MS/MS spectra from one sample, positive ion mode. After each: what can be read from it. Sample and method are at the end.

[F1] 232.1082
107.0492; 1000 C7H7O+
72.0810; 536 C4H10N+
138.0551; 492 C7H8NO2+ (loss of C5H6N2)
232.1075; 325 C12H14N3O2+ (precursor)
120.0444; 284 C7H6NO+
112.0395; 226 C5H6NO2+
86.0965; 88
133.0647; 87 C9H9O+ (loss of C3H5N3O)
172.0754; 85 C11H10NO+ (loss of CH4N2O)
214.0853; 76
70.0655; 71 C4H8N+
190.0862; 69 C11H12NO2+ (loss of CH2N2)
211.8196; 49
189.0791; 49
133.8542; 47
188.0691; 46
95.0856; 45 C7H11+
Annotation?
Tentative composition C12H14N3O2+. Elutes at 154 s.

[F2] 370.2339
370.2338; 1000 C18H32N3O5+ (precursor)
110.0714; 567 C5H8N3+
324.2280; 253 C17H30N3O3+ (loss of CH2O2)
156.0770; 233 C6H10N3O2+
95.0606; 63 C5H7N2+
112.0868; 43 C5H10N3+
84.0811; 17
83.0604; 14
326.2428; 13
70.0650; 9
126.8551; 8
325.2272; 7
What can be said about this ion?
Tentative composition C18H32N3O5+. Likely class: Carboxylic acids and derivatives. Elutes at 154 s.

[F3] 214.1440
214.1438; 1000 C11H20NO3+ (precursor)
196.1335; 974 C11H18NO2+ (loss of H2O)
70.0655; 181 C4H8N+
86.0969; 61 C5H12N+
124.1122; 58 C8H14N+ (loss of C3H6O3)
84.0814; 52 C5H10N+
72.0810; 51 C4H10N+
96.9425; 33
54.9533; 27
What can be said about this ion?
Composition C11H20NO3+; not identified further. Elutes at 157 s.

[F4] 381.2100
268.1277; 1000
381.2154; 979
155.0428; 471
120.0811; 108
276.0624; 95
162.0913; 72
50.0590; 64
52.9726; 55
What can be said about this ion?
No confident match or formula. Elutes at 159 s.

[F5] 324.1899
324.1894; 1000 C14H27N3NaO4+ (precursor)
211.1056; 624 C8H16N2NaO3+
154.0840; 149 C6H13NNaO2+
84.0811; 57 C5H10N+
86.0968; 38 C5H12N+
70.0654; 34 C4H8N+
289.3382; 26
287.1621; 24
What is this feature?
Likely formula C14H27N3O4 ([M+Na]+, ion C14H27N3NaO4+). Elutes at 161 s.

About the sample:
Organism: Mus musculus
Instrument: Q Exactive
Time: day 62
Social defeat: SD
Strain: C57BL/6N
Latitude and longitude as deposited: 40.10 N, 107.25 W
Material: feces
Method: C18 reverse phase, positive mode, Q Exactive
Setting: normal light:dark cycle
Treatment: vehicle (borate-buffered saline)
Project: ONR Primary - Stool
Keywords: GNPS, stool, sleep, metabolomics
